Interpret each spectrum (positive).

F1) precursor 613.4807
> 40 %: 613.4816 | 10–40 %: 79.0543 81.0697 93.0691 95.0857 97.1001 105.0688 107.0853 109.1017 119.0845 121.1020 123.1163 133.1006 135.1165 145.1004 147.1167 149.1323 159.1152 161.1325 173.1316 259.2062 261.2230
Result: Composition C39H65O5+; not identified further. (p = 1.00). tR 23.7 min.
Assigned peaks: 613.4816: precursor; 259.2062: C18H27O+; 173.1316: C13H17+; 161.1325: C12H17+; 149.1323: C11H17+; 147.1167: C11H15+; 145.1004: C11H13+; 135.1165: C10H15+; 133.1006: C10H13+; 123.1163: C9H15+; 119.0845: C9H11+; 109.1017: C8H13+; 107.0853: C8H11+; 105.0688: C8H9+; 97.1001: C7H13+; 95.0857: C7H11+; 93.0691: C7H9+; 81.0697: C6H9+; 79.0543: C6H7+

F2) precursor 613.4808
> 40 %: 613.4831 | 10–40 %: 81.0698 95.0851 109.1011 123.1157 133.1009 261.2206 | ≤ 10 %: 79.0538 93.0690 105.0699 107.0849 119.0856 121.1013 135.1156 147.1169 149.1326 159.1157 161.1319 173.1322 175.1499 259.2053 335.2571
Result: Likely formula C39H64O5 ([M+H]+, ion C39H65O5+). (p = 0.95). tR 23.5 min.
Assigned peaks: 613.4831: precursor; 335.2571: C21H35O3+; 261.2206: C18H29O+; 259.2053: C18H27O+; 173.1322: C13H17+; 161.1319: C12H17+; 159.1157: C12H15+; 149.1326: C11H17+; 147.1169: C11H15+; 135.1156: C10H15+; 133.1009: C10H13+; 123.1157: C9H15+; 121.1013: C9H13+; 119.0856: C9H11+; 109.1011: C8H13+; 107.0849: C8H11+; 105.0699: C8H9+; 95.0851: C7H11+; 93.0690: C7H9+; 81.0698: C6H9+; 79.0538: C6H7+

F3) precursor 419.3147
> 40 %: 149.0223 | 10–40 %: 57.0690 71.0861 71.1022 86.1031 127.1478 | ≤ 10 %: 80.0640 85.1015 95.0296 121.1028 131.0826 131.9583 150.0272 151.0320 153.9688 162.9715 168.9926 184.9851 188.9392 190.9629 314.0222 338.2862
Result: Composition C26H43O4+; not identified further. (p = 1.00). tR 23.6 min.
Assigned peaks: 149.0223: C8H5O3+; 127.1478: C9H19+; 85.1015: C6H13+; 71.0861: C5H11+; 57.0690: C4H9+
Structure candidates for C26H42O4 [M+H]+, most likely first: Diisononyl phthalate, CC(C)CCCCCCOC(=O)c1ccccc1C(=O)OCCCCCCC(C)C: 0.26; Octyl decyl phthalate, CCCCCCCCCCOC(=O)c1ccccc1C(=O)OCCCCCCCC: 0.07; Bis(3,5,5-trimethylhexyl) phthalate, CC(CCOC(=O)c1ccccc1C(=O)OCCC(C)CC(C)(C)C)CC(C)(C)C: 0.04; none of these: 0.63

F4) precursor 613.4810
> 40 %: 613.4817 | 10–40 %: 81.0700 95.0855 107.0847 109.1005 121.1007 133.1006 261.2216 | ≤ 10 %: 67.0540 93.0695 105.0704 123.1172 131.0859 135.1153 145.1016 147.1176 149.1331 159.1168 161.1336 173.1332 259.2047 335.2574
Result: Composition C39H65O5+; not identified further. (p = 1.00). tR 23.3 min.
Assigned peaks: 613.4817: precursor; 335.2574: C21H35O3+; 261.2216: C18H29O+; 259.2047: C18H27O+; 159.1168: C12H15+; 149.1331: C11H17+; 145.1016: C11H13+; 133.1006: C10H13+; 131.0859: C10H11+; 123.1172: C9H15+; 121.1007: C9H13+; 109.1005: C8H13+; 107.0847: C8H11+; 105.0704: C8H9+; 95.0855: C7H11+; 93.0695: C7H9+; 81.0700: C6H9+; 67.0540: C5H7+

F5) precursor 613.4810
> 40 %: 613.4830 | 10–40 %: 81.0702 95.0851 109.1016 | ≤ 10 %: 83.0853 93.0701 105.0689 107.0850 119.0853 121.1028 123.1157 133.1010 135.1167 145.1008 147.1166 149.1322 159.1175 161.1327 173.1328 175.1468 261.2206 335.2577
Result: Likely formula C39H64O5 ([M+H]+, ion C39H65O5+). (p = 0.96). tR 23.5 min.
Assigned peaks: 613.4830: precursor; 335.2577: C21H35O3+; 261.2206: C18H29O+; 175.1468: C13H19+; 173.1328: C13H17+; 161.1327: C12H17+; 149.1322: C11H17+; 147.1166: C11H15+; 145.1008: C11H13+; 135.1167: C10H15+; 133.1010: C10H13+; 123.1157: C9H15+; 119.0853: C9H11+; 109.1016: C8H13+; 107.0850: C8H11+; 105.0689: C8H9+; 95.0851: C7H11+; 93.0701: C7H9+; 83.0853: C6H11+; 81.0702: C6H9+

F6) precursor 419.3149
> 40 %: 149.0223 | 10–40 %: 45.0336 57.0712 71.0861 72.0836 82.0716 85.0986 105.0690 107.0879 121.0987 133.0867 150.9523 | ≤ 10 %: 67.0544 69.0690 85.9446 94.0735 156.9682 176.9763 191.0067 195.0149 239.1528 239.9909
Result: Composition C26H43O4+; not identified further. (p = 0.95). tR 23.6 min.
Assigned peaks: 149.0223: C8H5O3+; 105.0690: C8H9+; 71.0861: C5H11+; 69.0690: C5H9+; 67.0544: C5H7+; 45.0336: C2H5O+
Structure candidates for C26H42O4 [M+H]+, most likely first: Diisononyl phthalate, CC(C)CCCCCCOC(=O)c1ccccc1C(=O)OCCCCCCC(C)C: 0.07; bis(4,6-dimethylheptyl) benzene-1,2-dicarboxylate, CC(C)CC(C)CCCOC(=O)c1ccccc1C(=O)OCCCC(C)CC(C)C: 0.04; none of these: 0.89

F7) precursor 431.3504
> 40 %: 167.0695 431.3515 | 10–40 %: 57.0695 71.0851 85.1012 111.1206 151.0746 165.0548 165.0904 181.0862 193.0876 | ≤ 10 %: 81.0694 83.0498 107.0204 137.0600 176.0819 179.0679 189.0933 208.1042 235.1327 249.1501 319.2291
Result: Ion formula probably C28H47O3+. (p = 0.83). tR 23.7 min.
Assigned peaks: 431.3515: precursor; 235.1327: C14H19O3+; 181.0862: C10H13O3+; 167.0695: C9H11O3+; 165.0904: C10H13O2+; 165.0548: C9H9O3+; 151.0746: C9H11O2+; 137.0600: C8H9O2+; 85.1012: C6H13+; 83.0498: C5H7O+; 81.0694: C6H9+; 71.0851: C5H11+; 57.0695: C4H9+

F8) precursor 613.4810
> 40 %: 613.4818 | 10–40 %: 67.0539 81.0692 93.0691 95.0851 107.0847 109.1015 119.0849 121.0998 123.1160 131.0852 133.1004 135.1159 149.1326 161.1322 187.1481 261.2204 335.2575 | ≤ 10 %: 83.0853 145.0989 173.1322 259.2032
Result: Composition C39H65O5+; not identified further. Class: Glycerolipids. (p = 1.00). tR 23.7 min.
Assigned peaks: 613.4818: precursor; 335.2575: C21H35O3+; 261.2204: C18H29O+; 259.2032: C18H27O+; 187.1481: C14H19+; 173.1322: C13H17+; 161.1322: C12H17+; 149.1326: C11H17+; 135.1159: C10H15+; 133.1004: C10H13+; 131.0852: C10H11+; 123.1160: C9H15+; 121.0998: C9H13+; 119.0849: C9H11+; 109.1015: C8H13+; 107.0847: C8H11+; 95.0851: C7H11+; 93.0691: C7H9+; 83.0853: C6H11+; 81.0692: C6H9+; 67.0539: C5H7+

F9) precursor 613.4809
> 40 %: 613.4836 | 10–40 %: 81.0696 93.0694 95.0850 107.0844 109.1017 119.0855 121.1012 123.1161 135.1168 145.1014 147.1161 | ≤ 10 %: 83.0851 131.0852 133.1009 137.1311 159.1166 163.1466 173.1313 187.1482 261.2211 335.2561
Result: Likely formula C39H64O5 ([M+H]+, ion C39H65O5+). (p = 0.93). tR 23.6 min.
Assigned peaks: 613.4836: precursor; 335.2561: C21H35O3+; 261.2211: C18H29O+; 187.1482: C14H19+; 173.1313: C13H17+; 163.1466: C12H19+; 159.1166: C12H15+; 147.1161: C11H15+; 145.1014: C11H13+; 137.1311: C10H17+; 135.1168: C10H15+; 133.1009: C10H13+; 131.0852: C10H11+; 123.1161: C9H15+; 121.1012: C9H13+; 119.0855: C9H11+; 109.1017: C8H13+; 107.0844: C8H11+; 95.0850: C7H11+; 93.0694: C7H9+; 83.0851: C6H11+; 81.0696: C6H9+

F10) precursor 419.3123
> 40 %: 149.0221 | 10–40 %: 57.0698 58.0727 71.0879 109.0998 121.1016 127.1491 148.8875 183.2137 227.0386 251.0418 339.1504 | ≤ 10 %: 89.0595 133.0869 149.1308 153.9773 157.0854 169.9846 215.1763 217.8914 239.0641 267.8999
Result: Composition C26H43O4+; not identified further. (p = 0.99). tR 23.4 min.
Assigned peaks: 157.0854: C8H13O3+; 149.0221: C8H5O3+; 121.1016: C9H13+; 57.0698: C4H9+
Structure candidates for C26H42O4 [M+H]+, most likely first: Diisononyl phthalate, CC(C)CCCCCCOC(=O)c1ccccc1C(=O)OCCCCCCC(C)C: 0.07; Maxacalcitol, C=C1C(=CC=C2CCCC3(C)C2CCC3C(C)OCCC(C)(C)O)CC(O)CC1O: 0.04; none of these: 0.89

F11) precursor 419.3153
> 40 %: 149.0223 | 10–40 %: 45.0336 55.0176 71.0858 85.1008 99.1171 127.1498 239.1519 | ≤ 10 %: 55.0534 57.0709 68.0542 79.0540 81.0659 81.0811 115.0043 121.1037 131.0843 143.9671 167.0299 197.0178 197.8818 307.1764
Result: Composition C26H43O4+; not identified further. (p = 0.98). tR 23.4 min.
Assigned peaks: 149.0223: C8H5O3+; 131.0843: C10H11+; 99.1171: C7H15+; 85.1008: C6H13+; 79.0540: C6H7+; 71.0858: C5H11+; 55.0534: C4H7+; 55.0176: C3H3O+; 45.0336: C2H5O+
Structure candidates for C26H42O4 [M+H]+, most likely first: Diisononyl phthalate, CC(C)CCCCCCOC(=O)c1ccccc1C(=O)OCCCCCCC(C)C: 0.07; CCCCCCCCCCCOC(=O)c1ccccc1C(=O)OC(CC)C(C)(C)C: 0.04; Octyl decyl phthalate, CCCCCCCCCCOC(=O)c1ccccc1C(=O)OCCCCCCCC: 0.04; Maxacalcitol, C=C1C(=CC=C2CCCC3(C)C2CCC3C(C)OCCC(C)(C)O)CC(O)CC1O: 0.03; bis(4,5,5-trimethylhexyl) benzene-1,2-dicarboxylate, CC(CCCOC(=O)c1ccccc1C(=O)OCCCC(C)C(C)(C)C)C(C)(C)C: 0.03; none of these: 0.79

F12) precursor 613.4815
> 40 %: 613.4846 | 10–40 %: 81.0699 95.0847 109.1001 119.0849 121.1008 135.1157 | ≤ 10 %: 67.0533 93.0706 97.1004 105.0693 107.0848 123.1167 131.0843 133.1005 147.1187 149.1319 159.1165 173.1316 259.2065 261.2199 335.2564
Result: Composition C39H65O5+; not identified further. (p = 1.00). tR 23.3 min.
Assigned peaks: 613.4846: precursor; 335.2564: C21H35O3+; 261.2199: C18H29O+; 259.2065: C18H27O+; 173.1316: C13H17+; 159.1165: C12H15+; 149.1319: C11H17+; 135.1157: C10H15+; 133.1005: C10H13+; 131.0843: C10H11+; 123.1167: C9H15+; 121.1008: C9H13+; 119.0849: C9H11+; 109.1001: C8H13+; 107.0848: C8H11+; 105.0693: C8H9+; 97.1004: C7H13+; 95.0847: C7H11+; 93.0706: C7H9+; 81.0699: C6H9+; 67.0533: C5H7+

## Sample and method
Organism or sample type: Nepenthes x ventrata
Instrument: Bruker Daltonics maXis series
Preparation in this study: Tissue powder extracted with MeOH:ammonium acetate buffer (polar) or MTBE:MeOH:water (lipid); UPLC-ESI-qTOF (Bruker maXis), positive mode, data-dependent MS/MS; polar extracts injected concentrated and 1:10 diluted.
Treatment: fed Drosophila melanogaster
Time: 72 h
Material: pitcher tissue
Method: concentrated injection, positive mode
Extract: polar (methanol buffer)
Data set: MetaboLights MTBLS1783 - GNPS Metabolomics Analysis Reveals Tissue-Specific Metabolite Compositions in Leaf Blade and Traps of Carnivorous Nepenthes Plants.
Tags: GNPS Metabolomics MetaboLights
